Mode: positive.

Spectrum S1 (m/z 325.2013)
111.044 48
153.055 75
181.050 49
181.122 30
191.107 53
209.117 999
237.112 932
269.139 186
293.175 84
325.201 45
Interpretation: Best ion formula, uncertain: C18H29O5+. Estimated probability 0.84. RT 10.0 min.
Annotated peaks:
  111.044 C6H7O2+
  153.055 C8H9O3+
  181.050 C9H9O4+
  191.107 C12H15O2+
  209.117 C12H17O3+
  237.112 C13H17O4+
  269.139 C14H21O5+
  293.175 C17H25O4+
  325.201 C18H29O5+ precursor

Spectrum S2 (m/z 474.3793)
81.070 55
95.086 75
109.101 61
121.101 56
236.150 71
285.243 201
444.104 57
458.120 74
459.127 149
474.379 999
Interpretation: lyso-DGTS or lyso-DGTA betaine lipid; LDGTS 16:0; C26H51NO6; [M+H]+. RT 10.0 min.
Annotated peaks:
  81.070 C6H9+
  95.086 C7H11+
  109.101 C8H13+
  121.101 C9H13+
  236.150 C10H22NO5+
  285.243 C17H33O3+
  474.379 C26H52NO6+ precursor

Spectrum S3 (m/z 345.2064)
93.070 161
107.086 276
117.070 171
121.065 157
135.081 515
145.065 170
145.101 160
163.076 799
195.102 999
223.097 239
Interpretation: Composition C21H29O4+; not identified further. Estimated probability 1.00. RT 10.0 min.
Annotated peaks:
  93.070 C7H9+
  107.086 C8H11+
  117.070 C9H9+
  121.065 C8H9O+
  135.081 C9H11O+
  145.065 C10H9O+
  145.101 C11H13+
  163.076 C10H11O2+
  195.102 C11H15O3+
  223.097 C12H15O4+

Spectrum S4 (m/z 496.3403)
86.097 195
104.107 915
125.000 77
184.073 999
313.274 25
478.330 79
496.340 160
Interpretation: Fragments are those of a lysophosphatidylcholine. Mass fits LPC 16:0, C24H50NO7P, as [M+H]+. RT 10.0 min.
Annotated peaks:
  86.097 C5H12N+
  104.107 C5H14NO+
  125.000 C2H6O4P+
  184.073 C5H15NO4P+
  478.330 C24H49NO6P+
  496.340 C24H51NO7P+ precursor

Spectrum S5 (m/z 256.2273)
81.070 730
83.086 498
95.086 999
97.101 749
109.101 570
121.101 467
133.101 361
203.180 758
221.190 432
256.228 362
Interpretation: Composition C15H30NO2+; not identified further. Estimated probability 0.99. RT 10.0 min.
Annotated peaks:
  81.070 C6H9+
  83.086 C6H11+
  95.086 C7H11+
  97.101 C7H13+
  109.101 C8H13+
  121.101 C9H13+
  133.101 C10H13+
  203.180 C15H23+
  221.190 C15H25O+
  256.228 C15H30NO2+ precursor

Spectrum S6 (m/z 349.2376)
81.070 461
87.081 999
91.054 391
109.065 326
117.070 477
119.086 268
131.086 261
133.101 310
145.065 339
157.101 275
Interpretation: Ion C21H33O4+, likely [M+H]+ of C21H32O4; structure open. Estimated probability 0.88. RT 10.0 min.
Annotated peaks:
  81.070 C6H9+
  87.081 C5H11O+
  91.054 C7H7+
  109.065 C7H9O+
  117.070 C9H9+
  119.086 C9H11+
  131.086 C10H11+
  133.101 C10H13+
  145.065 C10H9O+
  157.101 C12H13+

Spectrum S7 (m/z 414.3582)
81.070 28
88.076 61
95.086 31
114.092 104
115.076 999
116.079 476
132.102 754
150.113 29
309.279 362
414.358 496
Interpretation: Composition C24H48NO4+; not identified further. Class: Fatty Acyls. Estimated probability 0.91. RT 10.1 min.
Annotated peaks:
  88.076 C4H10NO+
  114.092 C6H12NO+
  115.076 C6H11O2+
  132.102 C6H14NO2+
  309.279 C20H37O2+
  414.358 C24H48NO4+ precursor

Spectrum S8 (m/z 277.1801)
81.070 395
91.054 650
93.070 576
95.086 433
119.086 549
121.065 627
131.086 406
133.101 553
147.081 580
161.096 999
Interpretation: Composition C17H25O3+; not identified further. Possibly formed in the source. Estimated probability 1.00. RT 10.1 min.
Annotated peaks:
  81.070 C6H9+
  91.054 C7H7+
  93.070 C7H9+
  95.086 C7H11+
  119.086 C9H11+
  121.065 C8H9O+
  131.086 C10H11+
  133.101 C10H13+
  147.081 C10H11O+
  161.096 C11H13O+

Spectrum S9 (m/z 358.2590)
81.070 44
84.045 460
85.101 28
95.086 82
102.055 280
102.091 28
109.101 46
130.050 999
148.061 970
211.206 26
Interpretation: C19H35NO5, [M+H]+, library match (level 2). SMILES CCCCCCCCCCCCCC(=O)NC(CCC(=O)O)C(=O)O Branching and double-bond position are not determined by this spectrum. RT 10.1 min.
Annotated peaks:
  81.070 C6H9+
  84.045 C4H6NO+
  85.101 C6H13+
  95.086 C7H11+
  102.055 C4H8NO2+
  109.101 C8H13+
  130.050 C5H8NO3+
  148.061 C5H10NO4+
  211.206 C14H27O+

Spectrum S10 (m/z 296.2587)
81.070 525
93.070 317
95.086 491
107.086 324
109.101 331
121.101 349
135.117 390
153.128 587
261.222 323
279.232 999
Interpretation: Composition C18H34NO2+; not identified further. Estimated probability 1.00. RT 10.2 min.
Annotated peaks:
  81.070 C6H9+
  93.070 C7H9+
  95.086 C7H11+
  107.086 C8H11+
  109.101 C8H13+
  121.101 C9H13+
  135.117 C10H15+
  153.128 C10H17O+
  261.222 C18H29O+
  279.232 C18H31O2+

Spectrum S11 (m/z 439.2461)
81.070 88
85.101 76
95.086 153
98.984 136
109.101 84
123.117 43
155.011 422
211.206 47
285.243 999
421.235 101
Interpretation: Composition C20H40O8P+; not identified further. Class: Glycerophospholipids. Estimated probability 0.97. RT 10.2 min.
Annotated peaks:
  81.070 C6H9+
  85.101 C6H13+
  95.086 C7H11+
  98.984 H4O4P+
  109.101 C8H13+
  123.117 C9H15+
  155.011 C3H8O5P+
  211.206 C14H27O+
  285.243 C17H33O3+
  421.235 C20H38O7P+

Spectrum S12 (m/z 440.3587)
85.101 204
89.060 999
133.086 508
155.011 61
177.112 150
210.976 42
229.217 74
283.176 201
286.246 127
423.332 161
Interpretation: Ion C22H50NO7+, likely [M+NH4]+ of C22H46O7; structure open. Class: Organooxygen compounds. Estimated probability 0.97. RT 10.2 min.
Annotated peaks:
  85.101 C6H13+
  89.060 C4H9O2+
  133.086 C6H13O3+
  177.112 C8H17O4+
  229.217 C14H29O2+
  283.176 C12H27O7+
  423.332 C22H47O7+
Candidates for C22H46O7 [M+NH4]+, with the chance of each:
  CCCCCCCCCCOCCOCCOCCOCCOCCOCCO, p=0.45
  CC(C)CCCCCCCOCCOCCOCCOCCOCCOCCO, p=0.06
  other, p=0.49

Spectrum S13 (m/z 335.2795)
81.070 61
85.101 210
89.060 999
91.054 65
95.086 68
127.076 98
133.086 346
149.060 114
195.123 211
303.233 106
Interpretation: Ion C18H39O5+, likely [M+H]+ of C18H38O5; structure open. Class: Organooxygen compounds. Estimated probability 0.94. RT 10.2 min.
Annotated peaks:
  81.070 C6H9+
  85.101 C6H13+
  91.054 C7H7+
  95.086 C7H11+
  127.076 C7H11O2+
  195.123 C8H19O5+
Candidates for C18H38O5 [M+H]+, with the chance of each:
  2-[2-[2-(2-decoxyethoxy)ethoxy]ethoxy]ethanol, CCCCCCCCCCOCCOCCOCCOCCO, p=0.30
  2-[2-[2-[2-(3-methylnonoxy)ethoxy]ethoxy]ethoxy]ethanol, CCCCCCC(C)CCOCCOCCOCCOCCO, p=0.07
  2-[2-[2-[2-(8-methylnonoxy)ethoxy]ethoxy]ethoxy]ethanol, CC(C)CCCCCCCOCCOCCOCCOCCO, p=0.06
  2-[2-[2-[2-(7-methylnonoxy)ethoxy]ethoxy]ethoxy]ethanol, CCC(C)CCCCCCOCCOCCOCCOCCO, p=0.03
  other, p=0.54

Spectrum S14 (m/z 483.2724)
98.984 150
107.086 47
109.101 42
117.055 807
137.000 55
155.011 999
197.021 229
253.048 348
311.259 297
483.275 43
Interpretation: Lipid LPG 16:1 (C22H43O9P, [M+H]+); chains and positions are not fixed. Estimated probability 0.94. RT 10.2 min.
Annotated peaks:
  98.984 H4O4P+
  107.086 C8H11+
  109.101 C8H13+
  117.055 C5H9O3+
  137.000 C3H6O4P+
  155.011 C3H8O5P+
  197.021 C5H10O6P+
  253.048 C8H14O7P+
  311.259 C19H35O3+
  483.275 C22H44O9P+ precursor

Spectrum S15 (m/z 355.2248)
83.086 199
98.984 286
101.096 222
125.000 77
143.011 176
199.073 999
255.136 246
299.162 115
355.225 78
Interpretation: Ion C16H36O6P+, likely [M+H]+ of C16H35O6P; structure open. Class: Organic phosphoric acids and derivatives. Estimated probability 0.99. RT 10.2 min.
Annotated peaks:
  83.086 C6H11+
  98.984 H4O4P+
  101.096 C6H13O+
  125.000 C2H6O4P+
  143.011 C2H8O5P+
  199.073 C6H16O5P+
  255.136 C10H24O5P+
  299.162 C12H28O6P+
  355.225 C16H36O6P+ precursor
Candidates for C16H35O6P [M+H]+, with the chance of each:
  CCCCOCCOP(=O)(OCCCC)OCCOCCCC (in silico), p=0.22
  other, p=0.78

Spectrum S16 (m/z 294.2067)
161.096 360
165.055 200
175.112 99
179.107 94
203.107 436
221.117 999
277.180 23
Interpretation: Composition C17H28NO3+; not identified further. Class: Benzene and substituted derivatives. Estimated probability 1.00. RT 10.2 min.
Annotated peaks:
  161.096 C11H13O+
  165.055 C9H9O3+
  175.112 C12H15O+
  179.107 C11H15O2+
  221.117 C13H17O3+

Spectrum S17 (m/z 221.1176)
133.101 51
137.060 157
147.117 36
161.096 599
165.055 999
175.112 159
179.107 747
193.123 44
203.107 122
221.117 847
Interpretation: Composition C13H17O3+; not identified further. Estimated probability 1.00. RT 10.3 min.
Annotated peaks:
  133.101 C10H13+
  137.060 C8H9O2+
  161.096 C11H13O+
  165.055 C9H9O3+
  175.112 C12H15O+
  179.107 C11H15O2+
  193.123 C12H17O2+
  203.107 C13H15O2+
  221.117 C13H17O3+ precursor

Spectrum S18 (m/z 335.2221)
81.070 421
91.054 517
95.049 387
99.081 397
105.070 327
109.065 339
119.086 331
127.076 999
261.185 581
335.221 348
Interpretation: Ion C20H31O4+, likely [M+H]+ of C20H30O4; structure open. Estimated probability 0.79. RT 10.3 min.
Annotated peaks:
  81.070 C6H9+
  91.054 C7H7+
  95.049 C6H7O+
  99.081 C6H11O+
  105.070 C8H9+
  109.065 C7H9O+
  119.086 C9H11+
  127.076 C7H11O2+
  261.185 C17H25O2+
  335.221 C20H31O4+ precursor

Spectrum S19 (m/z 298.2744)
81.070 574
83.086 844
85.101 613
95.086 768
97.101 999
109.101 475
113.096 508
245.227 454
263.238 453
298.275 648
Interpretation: Composition C18H36NO2+; not identified further. Class: Fatty Acyls. Estimated probability 1.00. RT 10.3 min.
Annotated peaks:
  81.070 C6H9+
  83.086 C6H11+
  85.101 C6H13+
  95.086 C7H11+
  97.101 C7H13+
  109.101 C8H13+
  113.096 C7H13O+
  245.227 C18H29+
  263.238 C18H31O+
  298.275 C18H36NO2+ precursor

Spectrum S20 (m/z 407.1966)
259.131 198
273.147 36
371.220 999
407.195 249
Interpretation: Ion C21H33ClNaO4+, likely [M+Na]+ of C21H33ClO4; structure open. Estimated probability 0.98. RT 10.3 min.
Annotated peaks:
  259.131 C14H20NaO3+
  371.220 C21H32NaO4+
  407.195 C21H33ClNaO4+ precursor
Candidates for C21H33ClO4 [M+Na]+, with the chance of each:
  O=C(O)CCCC=CCC1C(Cl)CC(O)C1C=CC(O)C1CCCCC1, p=0.23
  COC(=O)CCCCCCC1C(Cl)CC(O)C1C#CC1(O)CCCCC1, p=0.09
  other, p=0.68

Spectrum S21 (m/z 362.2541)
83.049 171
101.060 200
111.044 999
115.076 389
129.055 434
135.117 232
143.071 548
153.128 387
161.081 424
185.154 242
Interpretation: Ion C18H36NO6+, likely [M+NH4]+ of C18H32O6; structure open. Class: Fatty Acyls. Estimated probability 1.00. RT 10.3 min.
Annotated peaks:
  83.049 C5H7O+
  101.060 C5H9O2+
  111.044 C6H7O2+
  115.076 C6H11O2+
  129.055 C6H9O3+
  135.117 C10H15+
  143.071 C7H11O3+
  153.128 C10H17O+
  161.081 C7H13O4+
  185.154 C11H21O2+

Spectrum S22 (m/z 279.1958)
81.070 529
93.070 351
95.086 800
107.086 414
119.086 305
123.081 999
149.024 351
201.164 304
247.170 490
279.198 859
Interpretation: Composition C17H27O3+; not identified further. Estimated probability 0.99. RT 10.3 min.
Annotated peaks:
  81.070 C6H9+
  93.070 C7H9+
  95.086 C7H11+
  107.086 C8H11+
  119.086 C9H11+
  123.081 C8H11O+
  201.164 C15H21+
  247.170 C16H23O2+
  279.198 C17H27O3+ precursor

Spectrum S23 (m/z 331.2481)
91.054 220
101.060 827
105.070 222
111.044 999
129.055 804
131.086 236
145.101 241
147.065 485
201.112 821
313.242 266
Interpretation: Ion C18H35O5+, likely [M+H]+ of C18H34O5; structure open. Estimated probability 0.98. RT 10.3 min.
Annotated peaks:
  91.054 C7H7+
  101.060 C5H9O2+
  105.070 C8H9+
  111.044 C6H7O2+
  129.055 C6H9O3+
  131.086 C10H11+
  145.101 C11H13+
  147.065 C6H11O4+
  201.112 C10H17O4+

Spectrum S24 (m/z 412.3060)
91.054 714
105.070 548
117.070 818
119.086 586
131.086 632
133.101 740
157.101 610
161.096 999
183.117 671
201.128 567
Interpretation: Composition C23H42NO5+; not identified further. Estimated probability 0.97. RT 10.4 min.
Annotated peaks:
  91.054 C7H7+
  105.070 C8H9+
  117.070 C9H9+
  119.086 C9H11+
  131.086 C10H11+
  133.101 C10H13+
  157.101 C12H13+
  161.096 C11H13O+
  183.117 C14H15+
  201.128 C14H17O+

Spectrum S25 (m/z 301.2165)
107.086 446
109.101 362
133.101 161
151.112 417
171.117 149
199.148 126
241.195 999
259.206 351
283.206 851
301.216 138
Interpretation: Composition C20H29O2+; not identified further. Estimated probability 1.00. RT 10.4 min.
Annotated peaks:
  107.086 C8H11+
  109.101 C8H13+
  133.101 C10H13+
  151.112 C10H15O+
  171.117 C13H15+
  199.148 C15H19+
  241.195 C18H25+
  259.206 C18H27O+
  283.206 C20H27O+
  301.216 C20H29O2+ precursor

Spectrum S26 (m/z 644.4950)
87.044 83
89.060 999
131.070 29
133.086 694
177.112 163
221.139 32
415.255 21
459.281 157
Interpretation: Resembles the [M+NH4]+ spectrum of Polidocanol (CCCCCCCCCCCCOCCOCCOCCOCCOCCOCCOCCOCCOCCO, m/z 600.4681); the precursor differs by +C2H4O. Formula C32H66O11, [M+NH4]+. The link is tentative. RT 10.4 min.
Annotated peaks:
  87.044 C4H7O2+
  89.060 C4H9O2+
  131.070 C6H11O3+
  133.086 C6H13O3+
  177.112 C8H17O4+
  221.139 C10H21O5+
  415.255 C18H39O10+
  459.281 C20H43O11+

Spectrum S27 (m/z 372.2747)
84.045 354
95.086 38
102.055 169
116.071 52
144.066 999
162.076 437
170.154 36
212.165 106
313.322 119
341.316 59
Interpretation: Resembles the [M+H]+ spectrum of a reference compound (CCCCCCCCCCCCCC(=O)NC(CCC(=O)O)C(=O)O, m/z 358.2588); the precursor differs by +CH2. That gives C20H37NO5 ([M+H]+). Suggests one more CH2 (methylated form or homolog). The scaffold is a hypothesis. RT 10.4 min.
Annotated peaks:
  84.045 C4H6NO+
  95.086 C7H11+
  102.055 C4H8NO2+
  116.071 C5H10NO2+
  144.066 C6H10NO3+
  162.076 C6H12NO4+

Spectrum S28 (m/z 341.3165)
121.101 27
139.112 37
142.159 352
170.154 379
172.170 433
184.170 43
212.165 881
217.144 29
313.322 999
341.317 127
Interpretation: Ion C20H41N2O2+, likely [M+H]+ of C20H40N2O2; structure open. Estimated probability 0.99. RT 10.4 min.
Annotated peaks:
  142.159 C9H20N+
  170.154 C10H20NO+
  172.170 C10H22NO+
  184.170 C11H22NO+
  212.165 C12H22NO2+
  313.322 C19H41N2O+
  341.317 C20H41N2O2+ precursor

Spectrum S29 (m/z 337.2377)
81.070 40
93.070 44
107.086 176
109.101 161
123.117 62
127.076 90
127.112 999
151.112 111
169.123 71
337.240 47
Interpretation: Composition C20H33O4+; not identified further. Estimated probability 0.99. RT 10.5 min.
Annotated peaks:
  81.070 C6H9+
  93.070 C7H9+
  107.086 C8H11+
  109.101 C8H13+
  123.117 C9H15+
  127.076 C7H11O2+
  127.112 C8H15O+
  151.112 C10H15O+
  169.123 C10H17O2+
  337.240 C20H33O4+ precursor

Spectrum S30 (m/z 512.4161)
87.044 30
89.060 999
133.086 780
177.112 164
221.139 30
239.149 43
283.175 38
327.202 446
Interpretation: Ion C26H58NO8+, likely [M+NH4]+ of C26H54O8; structure open. Class: Organooxygen compounds. Estimated probability 0.96. RT 10.5 min.
Annotated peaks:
  89.060 C4H9O2+
  133.086 C6H13O3+
  177.112 C8H17O4+
  239.149 C10H23O6+
  327.202 C14H31O8+
Candidates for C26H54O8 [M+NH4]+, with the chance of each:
  Dodecylheptaglycol, CCCCCCCCCCCCOCCOCCOCCOCCOCCOCCOCCO, p=0.30
  CCCCCCCCCCC(C)OCCOCCOCCOCCOCCOCCOCCO (in silico), p=0.05
  other, p=0.65

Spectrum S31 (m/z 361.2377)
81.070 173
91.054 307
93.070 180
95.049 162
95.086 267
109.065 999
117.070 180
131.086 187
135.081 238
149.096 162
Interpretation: Composition C22H33O4+; not identified further. Estimated probability 1.00. RT 10.5 min.
Annotated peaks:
  81.070 C6H9+
  91.054 C7H7+
  93.070 C7H9+
  95.049 C6H7O+
  95.086 C7H11+
  109.065 C7H9O+
  117.070 C9H9+
  131.086 C10H11+
  135.081 C9H11O+
  149.096 C10H13O+

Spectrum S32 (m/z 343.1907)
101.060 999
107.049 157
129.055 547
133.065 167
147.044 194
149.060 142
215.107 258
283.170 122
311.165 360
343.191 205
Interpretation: Composition C21H27O4+; not identified further. Estimated probability 0.99. RT 10.5 min.
Annotated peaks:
  101.060 C5H9O2+
  107.049 C7H7O+
  129.055 C6H9O3+
  133.065 C9H9O+
  147.044 C9H7O2+
  149.060 C9H9O2+
  215.107 C14H15O2+
  283.170 C19H23O2+
  311.165 C20H23O3+
  343.191 C21H27O4+ precursor

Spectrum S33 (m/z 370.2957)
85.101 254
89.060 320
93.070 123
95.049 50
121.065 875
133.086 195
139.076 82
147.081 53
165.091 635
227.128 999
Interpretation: Ion C21H40NO4+, likely [M+NH4]+ of C21H36O4; structure open. Class: Phenol ethers. Estimated probability 0.99. RT 10.6 min.
Annotated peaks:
  85.101 C6H13+
  93.070 C7H9+
  95.049 C6H7O+
  121.065 C8H9O+
  139.076 C8H11O2+
  147.081 C10H11O+
  165.091 C10H13O2+
  227.128 C12H19O4+
Candidates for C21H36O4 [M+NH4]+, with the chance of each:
  CCCCCCC(C)(C)c1ccc(OCCOCCOCCO)cc1, p=0.29
  other, p=0.71

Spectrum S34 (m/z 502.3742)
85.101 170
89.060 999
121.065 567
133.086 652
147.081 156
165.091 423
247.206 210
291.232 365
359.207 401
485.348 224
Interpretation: Composition C27H52NO7+; not identified further. Class: Benzene and substituted derivatives. Estimated probability 1.00. RT 10.6 min.
Annotated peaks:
  85.101 C6H13+
  121.065 C8H9O+
  147.081 C10H11O+
  165.091 C10H13O2+
  247.206 C17H27O+
  359.207 C18H31O7+
  485.348 C27H49O7+

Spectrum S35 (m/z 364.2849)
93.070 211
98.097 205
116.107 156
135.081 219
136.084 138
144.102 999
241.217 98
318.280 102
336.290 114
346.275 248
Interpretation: Composition C22H38NO3+; not identified further. Estimated probability 1.00. RT 10.6 min.
Annotated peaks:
  93.070 C7H9+
  98.097 C6H12N+
  116.107 C6H14NO+
  135.081 C9H11O+
  144.102 C7H14NO2+
  241.217 C15H29O2+
  318.280 C21H36NO+
  336.290 C21H38NO2+
  346.275 C22H36NO2+

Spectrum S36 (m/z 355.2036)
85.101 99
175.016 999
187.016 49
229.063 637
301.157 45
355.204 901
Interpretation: Ion C19H32O4P+, likely [M+H]+ of C19H31O4P; structure open. Class: Organic phosphoric acids and derivatives. Estimated probability 0.93. RT 10.6 min.
Annotated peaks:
  85.101 C6H13+
  175.016 C6H8O4P+
  187.016 C7H8O4P+
  229.063 C10H14O4P+
  301.157 C15H26O4P+
  355.204 C19H32O4P+ precursor

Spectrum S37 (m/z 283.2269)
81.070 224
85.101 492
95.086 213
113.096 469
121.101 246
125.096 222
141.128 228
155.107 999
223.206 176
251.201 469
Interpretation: Composition C17H31O3+; not identified further. Estimated probability 1.00. RT 10.7 min.
Annotated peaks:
  81.070 C6H9+
  85.101 C6H13+
  95.086 C7H11+
  113.096 C7H13O+
  121.101 C9H13+
  125.096 C8H13O+
  141.128 C9H17O+
  155.107 C9H15O2+
  223.206 C15H27O+
  251.201 C16H27O2+

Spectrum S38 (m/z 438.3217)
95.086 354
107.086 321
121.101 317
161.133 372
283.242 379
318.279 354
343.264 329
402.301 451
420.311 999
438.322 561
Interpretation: Composition C25H44NO5+; not identified further. Estimated probability 0.99. RT 10.7 min.
Annotated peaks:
  95.086 C7H11+
  107.086 C8H11+
  121.101 C9H13+
  161.133 C12H17+
  318.279 C21H36NO+
  343.264 C23H35O2+
  402.301 C25H40NO3+
  420.311 C25H42NO4+
  438.322 C25H44NO5+ precursor

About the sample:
Source given for the study: Ocean Environmental Samples
Mass spectrometer: Q Exactive
Method: Q Exactive
Study: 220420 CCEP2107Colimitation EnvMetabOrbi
